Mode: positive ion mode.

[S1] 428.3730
strong (>30%): 309.2783 [C20H37O2+ (loss of C5H13NO2)]
medium (5-30%): 310.2793 428.3743 [C25H50NO4+ (precursor)]
weak (<5%): 121.0982
ID: Ion formula C25H50NO4+; adduct and structure open. (p = 0.98). tR 501 s.
Possible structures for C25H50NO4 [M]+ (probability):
  CCCCCCCCC=CCCCCCCCC(=O)OCC[N+](C)(CCO)CCO (0.23)
  not listed (0.77)

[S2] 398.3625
strong (>30%): 309.2775 [C20H37O2+ (loss of C4H11NO)] 310.3092 [C20H40NO+ (loss of C4H8O2)]
medium (5-30%): 310.2807 311.2933 [C20H39O2+ (loss of C4H9NO)] 398.3675
ID: Ion formula C24H48NO3+; adduct and structure open. Class: Fatty Acyls. (p = 1.00). tR 512 s.
Possible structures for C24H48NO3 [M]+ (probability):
  CCCCCCCCC=CCCCCCCCC(=O)OCC[N+](C)(C)CCO (0.23)
  not listed (0.77)

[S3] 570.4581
strong (>30%): 133.0851 [C6H13O3+] 177.1111 [C8H17O4+]
medium (5-30%): 113.1332 [C8H17+] 127.1457 134.0878 178.1133 183.2100 [C13H27+] 221.1378 [C10H21O5+] 227.2360 [C15H31O+] 228.2352 265.1628 [C12H25O6+] 271.2626 [C17H35O2+] 283.1707 315.2888 316.2897 327.2013 [C14H31O8+] 371.2241 [C16H35O9+ (loss of C13H29N)] 372.2311 491.2812 553.4294 [C29H61O9+ (loss of NH3)] 554.4334
weak (<5%): 117.0898 [C6H13O2+] 175.0933 184.2135 195.1220 [C8H19O5+] 328.2041 568.4138 570.4579 [C29H64NO9+ (precursor)]
ID: Ion C29H64NO9+, likely [M+NH4]+ of C29H60O9; structure open. Class: Organooxygen compounds. (p = 1.00). tR 547 s.
Possible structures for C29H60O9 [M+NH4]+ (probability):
  CCCCCCCCCCCCCOCCOCCOCCOCCOCCOCCOCCOCCO (0.28)
  CC(C)CCCCCCCCCCOCCOCCOCCOCCOCCOCCOCCOCCO (0.10)
  not listed (0.62)

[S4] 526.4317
strong (>30%): 133.0852 177.1106 327.2005 [C14H31O8+ (loss of C13H29N)]
medium (5-30%): 89.0577 111.1170 [C8H15+] 113.1291 117.0894 [C6H13O2+] 127.1461 134.0882 151.0934 175.0934 178.1156 183.2081 184.2153 195.1232 [C8H19O5+] 221.1378 227.2375 [C15H31O+] 239.1477 [C10H23O6+] 271.2595 283.1729 [C12H27O7+] 315.2888 328.2058 329.2071 509.4040 [C27H57O8+ (loss of NH3)] 510.4069 511.4081 524.3823 526.4337 [C27H60NO8+ (precursor)]
ID: Ion C27H60NO8+, likely [M+NH4]+ of C27H56O8; structure open. Class: Organooxygen compounds. (p = 1.00). tR 548 s.
Possible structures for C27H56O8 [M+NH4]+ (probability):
  CCCCCCCCCCCCCOCCOCCOCCOCCOCCOCCOCCO (0.23)
  CC(C)CCCCCCCCCCOCCOCCOCCOCCOCCOCCOCCO (0.15)
  not listed (0.62)

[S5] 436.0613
strong (>30%): 343.0029 [C17H9Cl2N2O2+ (loss of C6H7N)] 345.0007
medium (5-30%): 174.9630 228.0415 252.0452 344.0074 346.0049 361.0132 363.0124 [C20H9Cl2N2O+ (loss of C3H7NO)]
weak (<5%): 116.0501 128.0466 142.0428 [C7H9ClN+] 159.9695 170.0374 172.9646 217.0676 230.0427 245.0691 251.0326 254.0459 [C14H9ClN3+ (loss of C9H7ClO2)] 255.0304 [C14H8ClN2O+ (loss of C9H8ClNO)] 279.0315 280.0362 282.0312 362.0148
ID: Ion C23H16Cl2N3O2+, likely [M+H]+ of C23H15Cl2N3O2; structure open. Class: Naphthalenes. (p = 0.94). tR 640 s.
Possible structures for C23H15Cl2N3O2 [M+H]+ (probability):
  O=C(Nc1ccccc1)c1cc2ccccc2c(N=Nc2cc(Cl)ccc2Cl)c1O (0.48)
  O=C(Nc1ccccc1)c1cc2ccccc2c(N=Nc2ccc(Cl)cc2Cl)c1O (in silico) (0.04)
  Cc1ccc2c(c1)oc1c(C(=O)Nc3ccccc3)nn(-c3ccc(Cl)cc3Cl)c12 (0.03)
  not listed (0.45)

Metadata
Organism listed for the study: Homo sapiens
Acquired on: maXis
Sample: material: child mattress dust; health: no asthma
Study: Mattress Dust
